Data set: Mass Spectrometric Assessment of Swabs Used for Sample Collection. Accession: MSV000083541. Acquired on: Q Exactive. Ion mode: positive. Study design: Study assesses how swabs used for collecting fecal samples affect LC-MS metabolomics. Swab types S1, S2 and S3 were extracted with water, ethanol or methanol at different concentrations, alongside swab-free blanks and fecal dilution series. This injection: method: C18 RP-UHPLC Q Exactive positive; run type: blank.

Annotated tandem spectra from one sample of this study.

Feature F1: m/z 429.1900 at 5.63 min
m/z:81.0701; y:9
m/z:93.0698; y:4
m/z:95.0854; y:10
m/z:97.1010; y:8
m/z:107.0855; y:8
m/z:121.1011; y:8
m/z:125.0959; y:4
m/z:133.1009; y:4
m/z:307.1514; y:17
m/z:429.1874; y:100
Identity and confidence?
Likely formula C22H30O7 ([M+Na]+, ion C22H30NaO7+).
Fragment ions: 429.1874 = precursor; 307.1514 = C15H24NaO5+; 133.1009 = C10H13+; 125.0959 = C8H13O+; 121.1011 = C9H13+; 107.0855 = C8H11+; 97.1010 = C7H13+; 95.0854 = C7H11+; 93.0698 = C7H9+; 81.0701 = C6H9+

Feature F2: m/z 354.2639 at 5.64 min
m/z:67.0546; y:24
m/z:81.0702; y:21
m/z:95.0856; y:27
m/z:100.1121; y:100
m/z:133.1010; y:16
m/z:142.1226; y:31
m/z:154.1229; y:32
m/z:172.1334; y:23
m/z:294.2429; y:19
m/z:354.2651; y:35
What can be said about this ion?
The ion is C20H36NO4+.
Fragment ions: 354.2651 = precursor; 294.2429 = C18H32NO2+ (loss of C2H4O2); 172.1334 = C9H18NO2+; 154.1229 = C9H16NO+; 142.1226 = C8H16NO+; 133.1010 = C10H13+; 100.1121 = C6H14N+; 95.0856 = C7H11+; 81.0702 = C6H9+; 67.0546 = C5H7+

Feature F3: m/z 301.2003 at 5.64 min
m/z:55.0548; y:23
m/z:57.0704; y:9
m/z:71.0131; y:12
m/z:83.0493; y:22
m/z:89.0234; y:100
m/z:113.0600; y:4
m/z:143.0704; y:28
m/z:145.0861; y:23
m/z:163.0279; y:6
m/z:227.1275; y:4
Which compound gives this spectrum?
The ion is C16H29O5+. Likely class: Fatty Acyls.
Possible structures for C16H28O5 [M+H]+ (probability): C=C(C)COC(CC(=O)OCCCC)C(=O)OCCCC (in silico), p=7%; C=CCCOC(CC(=O)OCCCC)C(=O)OCCCC (in silico), p=3%; something else, p=90%
Fragment ions: 227.1275 = C12H19O4+ (loss of C4H10O); 145.0861 = C7H13O3+; 143.0704 = C7H11O3+; 113.0600 = C6H9O2+; 89.0234 = C3H5O3+; 83.0493 = C5H7O+; 71.0131 = C3H3O2+; 57.0704 = C4H9+; 55.0548 = C4H7+

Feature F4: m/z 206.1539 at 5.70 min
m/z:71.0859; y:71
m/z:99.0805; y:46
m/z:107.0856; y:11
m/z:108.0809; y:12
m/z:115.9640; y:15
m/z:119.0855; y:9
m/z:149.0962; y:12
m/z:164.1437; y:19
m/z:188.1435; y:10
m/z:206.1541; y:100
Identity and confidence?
The ion is C13H20NO+.
Fragment ions: 206.1541 = precursor; 188.1435 = C13H18N+ (loss of H2O); 164.1437 = C11H18N+ (loss of C2H2O); 149.0962 = C10H13O+ (loss of C3H7N); 119.0855 = C9H11+ (loss of C4H9NO); 108.0809 = C7H10N+ (loss of C6H10O); 107.0856 = C8H11+ (loss of C5H9NO); 99.0805 = C6H11O+; 71.0859 = C5H11+

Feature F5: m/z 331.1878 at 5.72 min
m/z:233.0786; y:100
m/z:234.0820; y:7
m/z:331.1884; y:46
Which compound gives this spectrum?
Likely formula C18H28O4 ([M+Na]+, ion C18H28NaO4+).
Fragment ions: 331.1884 = precursor; 233.0786 = C11H14NaO4+ (loss of C7H14)

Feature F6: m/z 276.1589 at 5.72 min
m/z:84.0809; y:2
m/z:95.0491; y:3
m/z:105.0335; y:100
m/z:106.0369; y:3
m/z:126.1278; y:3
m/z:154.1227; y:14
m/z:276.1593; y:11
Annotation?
Likely formula C16H21NO3 ([M+H]+, ion C16H22NO3+).
Fragment ions: 276.1593 = precursor; 154.1227 = C9H16NO+; 105.0335 = C7H5O+

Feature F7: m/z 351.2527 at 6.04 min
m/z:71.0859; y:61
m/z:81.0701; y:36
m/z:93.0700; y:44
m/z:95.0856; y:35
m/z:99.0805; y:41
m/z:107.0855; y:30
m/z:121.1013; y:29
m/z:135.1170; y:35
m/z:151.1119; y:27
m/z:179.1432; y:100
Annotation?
The ion is C21H35O4+.
Fragment ions: 179.1432 = C12H19O+; 151.1119 = C10H15O+; 135.1170 = C10H15+; 121.1013 = C9H13+; 107.0855 = C8H11+; 99.0805 = C6H11O+; 95.0856 = C7H11+; 93.0700 = C7H9+; 81.0701 = C6H9+; 71.0859 = C5H11+

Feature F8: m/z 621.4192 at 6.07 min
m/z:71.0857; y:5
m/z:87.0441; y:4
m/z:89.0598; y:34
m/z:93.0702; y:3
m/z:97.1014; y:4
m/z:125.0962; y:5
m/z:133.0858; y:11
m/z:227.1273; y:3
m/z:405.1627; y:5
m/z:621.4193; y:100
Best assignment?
Likely formula C30H62O11 ([M+Na]+, ion C30H62NaO11+). Likely class: Organooxygen compounds. This ion alone may not settle the call.
Fragment ions: 621.4193 = precursor; 227.1273 = C12H19O4+; 133.0858 = C6H13O3+; 125.0962 = C8H13O+; 97.1014 = C7H13+; 93.0702 = C7H9+; 89.0598 = C4H9O2+; 87.0441 = C4H7O2+; 71.0857 = C5H11+

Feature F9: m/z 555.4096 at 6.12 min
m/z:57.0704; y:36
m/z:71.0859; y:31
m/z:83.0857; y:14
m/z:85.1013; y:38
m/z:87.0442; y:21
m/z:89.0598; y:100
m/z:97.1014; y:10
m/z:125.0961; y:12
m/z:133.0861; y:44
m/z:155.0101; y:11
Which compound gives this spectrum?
Likely formula C28H58O10 ([M+H]+, ion C28H59O10+). Likely class: Organooxygen compounds.
Possible structures for C28H58O10 [M+H]+ (probability): CCCCCCCCCCOCCOCCOCCOCCOCCOCCOCCOCCOCCO, p=52%; CC(C)CCCCCCCOCCOCCOCCOCCOCCOCCOCCOCCOCCO, p=6%; something else, p=42%
Fragment ions: 133.0861 = C6H13O3+; 125.0961 = C8H13O+; 97.1014 = C7H13+; 89.0598 = C4H9O2+; 87.0442 = C4H7O2+; 85.1013 = C6H13+; 83.0857 = C6H11+; 71.0859 = C5H11+; 57.0704 = C4H9+

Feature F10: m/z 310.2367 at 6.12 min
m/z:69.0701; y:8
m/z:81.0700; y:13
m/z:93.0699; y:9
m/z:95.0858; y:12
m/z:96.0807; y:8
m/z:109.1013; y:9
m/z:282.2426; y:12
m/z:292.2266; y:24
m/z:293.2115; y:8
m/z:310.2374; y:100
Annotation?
The ion is C18H32NO3+.
Fragment ions: 310.2374 = precursor; 293.2115 = C18H29O3+ (loss of NH3); 292.2266 = C18H30NO2+ (loss of H2O); 282.2426 = C17H32NO2+ (loss of CO); 109.1013 = C8H13+; 96.0807 = C6H10N+; 95.0858 = C7H11+; 93.0699 = C7H9+; 81.0700 = C6H9+; 69.0701 = C5H9+

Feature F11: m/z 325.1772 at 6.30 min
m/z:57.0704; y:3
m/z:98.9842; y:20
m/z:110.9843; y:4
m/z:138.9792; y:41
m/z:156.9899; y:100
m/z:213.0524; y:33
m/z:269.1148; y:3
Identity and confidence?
Likely formula C14H29O6P ([M+H]+, ion C14H30O6P+). Likely class: Organic phosphonic acids and derivatives.
Fragment ions: 213.0524 = C6H14O6P+; 156.9899 = C2H6O6P+; 138.9792 = C2H4O5P+; 98.9842 = H4O4P+

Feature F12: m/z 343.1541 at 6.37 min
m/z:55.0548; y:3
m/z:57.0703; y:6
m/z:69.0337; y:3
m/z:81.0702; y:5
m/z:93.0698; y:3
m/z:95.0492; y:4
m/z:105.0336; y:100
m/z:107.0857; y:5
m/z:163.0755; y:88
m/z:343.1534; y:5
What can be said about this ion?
The ion is C20H23O5+. Likely class: Benzene and substituted derivatives.
Fragment ions: 343.1534 = precursor; 163.0755 = C10H11O2+; 107.0857 = C8H11+; 105.0336 = C7H5O+; 95.0492 = C6H7O+; 81.0702 = C6H9+; 57.0703 = C4H9+

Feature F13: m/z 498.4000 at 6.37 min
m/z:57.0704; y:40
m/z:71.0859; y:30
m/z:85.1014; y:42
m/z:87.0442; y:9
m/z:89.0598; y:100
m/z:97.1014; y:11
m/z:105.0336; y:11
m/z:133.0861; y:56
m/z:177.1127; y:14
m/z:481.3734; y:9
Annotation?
Likely formula C25H52O8 ([M+NH4]+, ion C25H56NO8+). Likely class: Organooxygen compounds.
Possible structures for C25H52O8 [M+NH4]+ (probability): CCCCCCCCCCCOCCOCCOCCOCCOCCOCCOCCO, p=47%; something else, p=53%
Fragment ions: 481.3734 = C25H53O8+ (loss of NH3); 177.1127 = C8H17O4+; 133.0861 = C6H13O3+; 105.0336 = C7H5O+; 97.1014 = C7H13+; 89.0598 = C4H9O2+; 87.0442 = C4H7O2+; 85.1014 = C6H13+; 71.0859 = C5H11+; 57.0704 = C4H9+

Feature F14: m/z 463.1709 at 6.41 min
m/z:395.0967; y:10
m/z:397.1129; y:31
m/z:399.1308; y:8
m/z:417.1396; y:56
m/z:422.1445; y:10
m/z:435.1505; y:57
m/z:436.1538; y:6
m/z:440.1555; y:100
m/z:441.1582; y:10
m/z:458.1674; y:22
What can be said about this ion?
No confident match or formula.

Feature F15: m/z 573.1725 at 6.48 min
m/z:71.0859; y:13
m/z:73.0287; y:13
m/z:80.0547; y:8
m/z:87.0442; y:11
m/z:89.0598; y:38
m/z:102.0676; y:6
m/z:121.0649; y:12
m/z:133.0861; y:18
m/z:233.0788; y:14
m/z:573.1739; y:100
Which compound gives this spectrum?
Likely formula C30H30O10 ([M+Na]+, ion C30H30NaO10+). This ion alone may not settle the call.
Fragment ions: 573.1739 = precursor; 233.0788 = C11H14NaO4+; 133.0861 = C6H13O3+; 121.0649 = C8H9O+; 89.0598 = C4H9O2+; 87.0442 = C4H7O2+; 73.0287 = C3H5O2+; 71.0859 = C5H11+

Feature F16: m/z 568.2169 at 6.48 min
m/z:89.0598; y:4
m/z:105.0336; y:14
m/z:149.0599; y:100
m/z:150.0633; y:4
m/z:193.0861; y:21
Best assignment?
Likely formula C30H30O10 ([M+NH4]+, ion C30H34NO10+).
Possible structures for C30H30O10 [M+NH4]+ (probability): O=C(OCCOCCOC(=O)c1ccccc1C(=O)OCCOCCOC(=O)c1ccccc1)c1ccccc1 (in silico), p=19%; something else, p=81%
Fragment ions: 193.0861 = C11H13O3+; 149.0599 = C9H9O2+; 105.0336 = C7H5O+

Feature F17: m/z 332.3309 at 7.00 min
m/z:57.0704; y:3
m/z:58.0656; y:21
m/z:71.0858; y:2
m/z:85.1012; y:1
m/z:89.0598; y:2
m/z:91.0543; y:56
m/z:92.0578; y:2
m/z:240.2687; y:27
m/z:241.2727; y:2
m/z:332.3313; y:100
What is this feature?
The ion is C23H42N+. Likely class: Benzene and substituted derivatives.
Fragment ions: 332.3313 = precursor; 240.2687 = C16H34N+ (loss of C7H8); 91.0543 = C7H7+; 71.0858 = C5H11+; 58.0656 = C3H8N+; 57.0704 = C4H9+

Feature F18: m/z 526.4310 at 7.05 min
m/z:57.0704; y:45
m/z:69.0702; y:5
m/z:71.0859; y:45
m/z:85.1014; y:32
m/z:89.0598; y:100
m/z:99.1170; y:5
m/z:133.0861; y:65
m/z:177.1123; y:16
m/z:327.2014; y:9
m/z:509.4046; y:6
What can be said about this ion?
Likely formula C27H56O8 ([M+NH4]+, ion C27H60NO8+). Likely class: Organooxygen compounds.
Possible structures for C27H56O8 [M+NH4]+ (probability): CCCCCCCCCCCCCOCCOCCOCCOCCOCCOCCOCCO, p=53%; CC(C)CCCCCCCCCCOCCOCCOCCOCCOCCOCCOCCO, p=4%; something else, p=43%
Fragment ions: 509.4046 = C27H57O8+ (loss of NH3); 327.2014 = C14H31O8+; 99.1170 = C7H15+; 85.1014 = C6H13+; 71.0859 = C5H11+; 69.0702 = C5H9+; 57.0704 = C4H9+

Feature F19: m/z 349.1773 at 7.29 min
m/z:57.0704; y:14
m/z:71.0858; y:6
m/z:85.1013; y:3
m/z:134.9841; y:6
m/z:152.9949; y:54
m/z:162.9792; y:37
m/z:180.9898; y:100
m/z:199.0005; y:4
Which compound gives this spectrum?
The ion is C16H30O6P+. This ion alone may not settle the call.
Fragment ions: 180.9898 = C4H6O6P+; 162.9792 = C4H4O5P+; 152.9949 = C3H6O5P+; 134.9841 = C3H4O4P+; 71.0858 = C5H11+; 57.0704 = C4H9+

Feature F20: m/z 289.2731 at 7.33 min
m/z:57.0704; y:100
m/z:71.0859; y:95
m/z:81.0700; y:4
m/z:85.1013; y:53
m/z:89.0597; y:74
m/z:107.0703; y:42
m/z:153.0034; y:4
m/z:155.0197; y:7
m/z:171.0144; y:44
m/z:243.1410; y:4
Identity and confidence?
Likely formula C17H36O3 ([M+H]+, ion C17H37O3+). Likely class: Organooxygen compounds.
Possible structures for C17H36O3 [M+H]+ (probability): 2-(2-tridecoxyethoxy)ethanol, CCCCCCCCCCCCCOCCOCCO, p=27%; something else, p=73%
Fragment ions: 107.0703 = C4H11O3+; 85.1013 = C6H13+; 71.0859 = C5H11+; 57.0704 = C4H9+

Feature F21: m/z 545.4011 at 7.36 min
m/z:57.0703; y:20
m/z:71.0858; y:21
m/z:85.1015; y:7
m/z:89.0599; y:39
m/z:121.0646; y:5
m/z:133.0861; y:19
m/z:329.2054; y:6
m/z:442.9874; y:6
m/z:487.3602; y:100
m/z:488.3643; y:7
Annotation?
Likely formula C28H58O8 ([M+Na]+, ion C28H58NaO8+). Likely class: Organooxygen compounds. This ion alone may not settle the call.
Fragment ions: 487.3602 = C25H52NaO7+ (loss of C3H6O); 121.0646 = C8H9O+; 85.1015 = C6H13+; 71.0858 = C5H11+; 57.0703 = C4H9+

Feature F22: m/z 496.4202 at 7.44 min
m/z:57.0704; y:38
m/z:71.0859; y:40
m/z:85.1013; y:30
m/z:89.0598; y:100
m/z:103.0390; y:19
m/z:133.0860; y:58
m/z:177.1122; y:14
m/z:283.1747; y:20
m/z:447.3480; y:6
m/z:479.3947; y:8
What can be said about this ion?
Likely formula C26H54O7 ([M+NH4]+, ion C26H58NO7+). Likely class: Organooxygen compounds.
Possible structures for C26H54O7 [M+NH4]+ (probability): 3,6,9,12,15,18-Hexaoxadotriacontan-1-ol, CCCCCCCCCCCCCCOCCOCCOCCOCCOCCOCCO, p=48%; something else, p=52%
Fragment ions: 479.3947 = C26H55O7+ (loss of NH3); 283.1747 = C12H27O7+; 103.0390 = C4H7O3+; 85.1013 = C6H13+; 71.0859 = C5H11+; 57.0704 = C4H9+

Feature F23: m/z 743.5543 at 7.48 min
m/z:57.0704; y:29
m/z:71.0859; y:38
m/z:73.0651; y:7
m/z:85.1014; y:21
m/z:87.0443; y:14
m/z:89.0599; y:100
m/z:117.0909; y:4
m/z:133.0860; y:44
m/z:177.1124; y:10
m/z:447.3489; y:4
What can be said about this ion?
Likely formula C38H78O13 ([M+H]+, ion C38H79O13+). Likely class: Organooxygen compounds.
Possible structures for C38H78O13 [M+H]+ (probability): CCCCCCCCCCCCCCOCCOCCOCCOCCOCCOCCOCCOCCOCCOCCOCCOCCO, p=48%; something else, p=52%
Fragment ions: 177.1124 = C8H17O4+; 133.0860 = C6H13O3+; 89.0599 = C4H9O2+; 87.0443 = C4H7O2+; 85.1014 = C6H13+; 73.0651 = C4H9O+; 71.0859 = C5H11+; 57.0704 = C4H9+

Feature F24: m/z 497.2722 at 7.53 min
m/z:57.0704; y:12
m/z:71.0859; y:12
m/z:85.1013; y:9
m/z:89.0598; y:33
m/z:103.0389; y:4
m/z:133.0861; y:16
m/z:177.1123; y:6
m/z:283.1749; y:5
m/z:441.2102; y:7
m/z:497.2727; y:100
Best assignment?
Likely formula C24H42O9 ([M+Na]+, ion C24H42NaO9+).
Fragment ions: 497.2727 = precursor; 441.2102 = C20H34NaO9+ (loss of C4H8); 283.1749 = C12H27O7+; 177.1123 = C8H17O4+; 133.0861 = C6H13O3+; 103.0389 = C4H7O3+; 89.0598 = C4H9O2+; 85.1013 = C6H13+; 71.0859 = C5H11+; 57.0704 = C4H9+

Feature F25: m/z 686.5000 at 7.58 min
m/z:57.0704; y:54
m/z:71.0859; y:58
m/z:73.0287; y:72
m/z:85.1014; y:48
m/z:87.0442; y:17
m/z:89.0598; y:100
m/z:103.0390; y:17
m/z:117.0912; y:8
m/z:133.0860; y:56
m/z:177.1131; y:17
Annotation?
Likely formula C34H68O12 ([M+NH4]+, ion C34H72NO12+). Likely class: Carboxylic acids and derivatives.
Possible structures for C34H68O12 [M+NH4]+ (probability): CCCCCCCCCCCCCOCCOCCOCCOCCOCCOCCOCCOCCOCCOCCC(=O)O, p=17%; CCCCCCCCCCCCCOCCOCCOCCOCCOCCOCCOCCOCCOCCOCCOC=O (in silico), p=12%; something else, p=71%
Fragment ions: 177.1131 = C8H17O4+; 133.0860 = C6H13O3+; 117.0912 = C6H13O2+; 103.0390 = C4H7O3+; 89.0598 = C4H9O2+; 87.0442 = C4H7O2+; 85.1014 = C6H13+; 73.0287 = C3H5O2+; 71.0859 = C5H11+; 57.0704 = C4H9+

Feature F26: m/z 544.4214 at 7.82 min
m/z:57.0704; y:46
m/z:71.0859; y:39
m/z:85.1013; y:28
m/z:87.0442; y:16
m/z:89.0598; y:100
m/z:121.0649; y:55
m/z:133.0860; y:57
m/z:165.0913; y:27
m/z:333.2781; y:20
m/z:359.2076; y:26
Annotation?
Likely formula C30H54O7 ([M+NH4]+, ion C30H58NO7+). Likely class: Benzene and substituted derivatives.
Fragment ions: 359.2076 = C18H31O7+; 165.0913 = C10H13O2+; 121.0649 = C8H9O+; 87.0442 = C4H7O2+; 85.1013 = C6H13+; 71.0859 = C5H11+; 57.0704 = C4H9+

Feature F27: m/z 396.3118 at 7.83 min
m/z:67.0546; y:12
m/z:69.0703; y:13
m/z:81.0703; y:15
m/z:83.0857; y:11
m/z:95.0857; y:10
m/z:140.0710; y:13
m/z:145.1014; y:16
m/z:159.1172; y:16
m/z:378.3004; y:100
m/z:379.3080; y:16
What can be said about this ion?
The ion is C23H42NO4+.
Fragment ions: 379.3080 = C23H41NO3+•; 378.3004 = C23H40NO3+ (loss of H2O); 159.1172 = C12H15+; 145.1014 = C11H13+; 140.0710 = C7H10NO2+; 95.0857 = C7H11+; 83.0857 = C6H11+; 81.0703 = C6H9+; 69.0703 = C5H9+; 67.0546 = C5H7+

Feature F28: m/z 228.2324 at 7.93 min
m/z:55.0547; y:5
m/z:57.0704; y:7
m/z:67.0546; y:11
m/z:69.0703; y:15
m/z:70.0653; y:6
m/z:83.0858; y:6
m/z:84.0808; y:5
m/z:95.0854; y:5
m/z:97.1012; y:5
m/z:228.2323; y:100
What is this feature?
Likely formula C14H29NO ([M+H]+, ion C14H30NO+).
Fragment ions: 228.2323 = precursor; 97.1012 = C7H13+; 95.0854 = C7H11+; 84.0808 = C5H10N+; 83.0858 = C6H11+; 70.0653 = C4H8N+; 69.0703 = C5H9+; 67.0546 = C5H7+; 57.0704 = C4H9+; 55.0547 = C4H7+

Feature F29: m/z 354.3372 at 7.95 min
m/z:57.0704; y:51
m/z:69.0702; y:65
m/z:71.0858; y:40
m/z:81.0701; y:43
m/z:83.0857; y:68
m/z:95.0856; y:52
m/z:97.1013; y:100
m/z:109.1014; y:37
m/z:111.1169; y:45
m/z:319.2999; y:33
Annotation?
The ion is C22H44NO2+.
Fragment ions: 319.2999 = C22H39O+ (loss of H2O + NH3); 111.1169 = C8H15+; 109.1014 = C8H13+; 97.1013 = C7H13+; 95.0856 = C7H11+; 83.0857 = C6H11+; 81.0701 = C6H9+; 71.0858 = C5H11+; 69.0702 = C5H9+; 57.0704 = C4H9+

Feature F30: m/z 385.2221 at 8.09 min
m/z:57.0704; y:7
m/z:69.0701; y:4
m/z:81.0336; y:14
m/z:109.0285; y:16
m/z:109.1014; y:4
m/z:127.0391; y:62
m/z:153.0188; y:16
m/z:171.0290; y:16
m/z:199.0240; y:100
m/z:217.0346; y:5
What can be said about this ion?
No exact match. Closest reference: Dodecyl gallate, CCCCCCCCCCCCOC(=O)c1cc(O)c(O)c(O)c1 ([M+H]+ 339.2166), shifted by +46.0055 (+CH2O2). Likely C20H32O7, observed as [M+H]+. Treat the relationship as a lead only.
Fragment ions: 217.0346 = C8H9O7+; 199.0240 = C8H7O6+; 171.0290 = C7H7O5+; 153.0188 = C7H5O4+; 127.0391 = C6H7O3+; 109.1014 = C8H13+; 109.0285 = C6H5O2+; 81.0336 = C5H5O+; 57.0704 = C4H9+

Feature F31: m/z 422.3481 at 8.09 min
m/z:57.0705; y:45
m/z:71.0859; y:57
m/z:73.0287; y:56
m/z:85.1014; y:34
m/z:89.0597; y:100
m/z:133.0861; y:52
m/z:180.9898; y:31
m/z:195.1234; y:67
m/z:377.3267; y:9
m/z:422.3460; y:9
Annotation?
Likely formula C22H44O6 ([M+NH4]+, ion C22H48NO6+). Likely class: Carboxylic acids and derivatives.
Possible structures for C22H44O6 [M+NH4]+ (probability): CCCCCCCCCCCCCOCCOCCOCCOCCOC=O (in silico), p=20%; something else, p=80%
Fragment ions: 422.3460 = precursor; 377.3267 = C21H45O5+ (loss of CH3NO); 195.1234 = C8H19O5+; 85.1014 = C6H13+; 73.0287 = C3H5O2+; 71.0859 = C5H11+; 57.0705 = C4H9+

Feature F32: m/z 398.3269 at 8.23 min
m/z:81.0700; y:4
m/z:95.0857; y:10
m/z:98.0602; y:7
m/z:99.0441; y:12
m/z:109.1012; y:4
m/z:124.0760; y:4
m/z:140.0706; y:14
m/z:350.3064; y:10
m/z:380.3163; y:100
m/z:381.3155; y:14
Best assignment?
The ion is C23H44NO4+.
Fragment ions: 380.3163 = C23H42NO3+ (loss of H2O); 350.3064 = C22H40NO2+ (loss of CH4O2); 140.0706 = C7H10NO2+; 124.0760 = C7H10NO+; 109.1012 = C8H13+; 99.0441 = C5H7O2+; 98.0602 = C5H8NO+; 95.0857 = C7H11+

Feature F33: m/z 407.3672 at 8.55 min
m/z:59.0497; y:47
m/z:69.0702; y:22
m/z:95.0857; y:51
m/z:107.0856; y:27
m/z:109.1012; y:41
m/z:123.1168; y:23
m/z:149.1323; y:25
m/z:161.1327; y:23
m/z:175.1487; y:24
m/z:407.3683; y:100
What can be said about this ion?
The ion is C30H47+.
Fragment ions: 407.3683 = precursor; 175.1487 = C13H19+; 161.1327 = C12H17+; 149.1323 = C11H17+; 123.1168 = C9H15+; 109.1012 = C8H13+; 107.0856 = C8H11+; 95.0857 = C7H11+; 69.0702 = C5H9+

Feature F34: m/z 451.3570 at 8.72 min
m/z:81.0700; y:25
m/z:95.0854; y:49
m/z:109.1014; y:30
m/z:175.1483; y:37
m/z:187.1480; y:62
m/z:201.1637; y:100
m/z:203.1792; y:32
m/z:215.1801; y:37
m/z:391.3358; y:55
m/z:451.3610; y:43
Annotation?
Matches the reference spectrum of methyl betulonate. Formula C31H48O3, ion [M+H-H2O]+, structure C=C(C)C1CCC2(C(=O)OC)CCC3(C)C(CCC4C5(C)CCC(=O)C(C)(C)C5CCC43C)C12. Compound class: Prenol lipids.
Fragment ions: 451.3610 = precursor; 391.3358 = C29H43+ (loss of C2H4O2); 215.1801 = C16H23+; 203.1792 = C15H23+; 201.1637 = C15H21+; 187.1480 = C14H19+; 175.1483 = C13H19+; 109.1014 = C8H13+; 95.0854 = C7H11+; 81.0700 = C6H9+

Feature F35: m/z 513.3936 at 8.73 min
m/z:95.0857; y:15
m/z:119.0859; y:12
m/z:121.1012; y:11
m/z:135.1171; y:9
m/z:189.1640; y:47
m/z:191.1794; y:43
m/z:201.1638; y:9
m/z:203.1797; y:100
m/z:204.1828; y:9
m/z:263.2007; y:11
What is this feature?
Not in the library, but it fragments like Ursolic acid 3-acetate (CC(=O)OC1CCC2(C)C(CCC3(C)C2CC=C2C4C(C)C(C)CCC4(C(=O)O)CCC23C)C1(C)C) offset by +14.0157 = +CH2. Likely C33H52O4, observed as [M+H]+. Reads as one more CH2 (methylated form or homolog). The link is tentative.
Fragment ions: 263.2007 = C17H27O2+; 203.1797 = C15H23+; 201.1638 = C15H21+; 191.1794 = C14H23+; 189.1640 = C14H21+; 135.1171 = C10H15+; 121.1012 = C9H13+; 119.0859 = C9H11+; 95.0857 = C7H11+

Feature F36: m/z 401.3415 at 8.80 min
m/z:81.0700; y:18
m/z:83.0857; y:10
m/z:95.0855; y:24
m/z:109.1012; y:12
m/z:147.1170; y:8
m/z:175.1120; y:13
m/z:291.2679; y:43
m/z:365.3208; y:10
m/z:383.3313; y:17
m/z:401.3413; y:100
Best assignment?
The ion is C27H45O2+. Likely class: Steroids and steroid derivatives.
Fragment ions: 401.3413 = precursor; 383.3313 = C27H43O+ (loss of H2O); 365.3208 = C27H41+ (loss of 2 H2O); 291.2679 = C20H35O+; 175.1120 = C12H15O+; 147.1170 = C11H15+; 109.1012 = C8H13+; 95.0855 = C7H11+; 83.0857 = C6H11+; 81.0700 = C6H9+

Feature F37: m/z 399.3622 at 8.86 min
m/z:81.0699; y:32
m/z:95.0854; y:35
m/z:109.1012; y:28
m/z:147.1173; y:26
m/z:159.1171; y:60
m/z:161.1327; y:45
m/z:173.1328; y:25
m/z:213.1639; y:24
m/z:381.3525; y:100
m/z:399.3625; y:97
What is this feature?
The ion is C28H47O+. Likely class: Steroids and steroid derivatives.
Possible structures (probability): ergosta-5,7-dien-3betabeta-ol, CC(C)C(C)CCC(C)C1CCC2C3=CC=C4CC(O)CCC4(C)C3CCC21C as [M+H]+, p=9%; CC(C)C(C)CCC(C)C1CCC2C3C(O)C(O)C4CC(O)CCC4(C)C3CCC12C as [M+H-2H2O]+ (in silico), p=3%; something else, p=88%
Fragment ions: 399.3625 = precursor; 381.3525 = C28H45+ (loss of H2O); 213.1639 = C16H21+; 173.1328 = C13H17+; 161.1327 = C12H17+; 159.1171 = C12H15+; 147.1173 = C11H15+; 109.1012 = C8H13+; 95.0854 = C7H11+; 81.0699 = C6H9+

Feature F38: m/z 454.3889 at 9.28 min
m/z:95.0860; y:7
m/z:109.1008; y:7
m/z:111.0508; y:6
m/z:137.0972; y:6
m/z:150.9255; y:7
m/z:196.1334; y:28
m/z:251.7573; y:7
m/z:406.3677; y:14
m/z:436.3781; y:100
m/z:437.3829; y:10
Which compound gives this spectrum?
The ion is C27H52NO4+.
Fragment ions: 436.3781 = C27H50NO3+ (loss of H2O); 406.3677 = C26H48NO2+ (loss of CH4O2); 196.1334 = C11H18NO2+; 137.0972 = C9H13O+; 109.1008 = C8H13+; 95.0860 = C7H11+
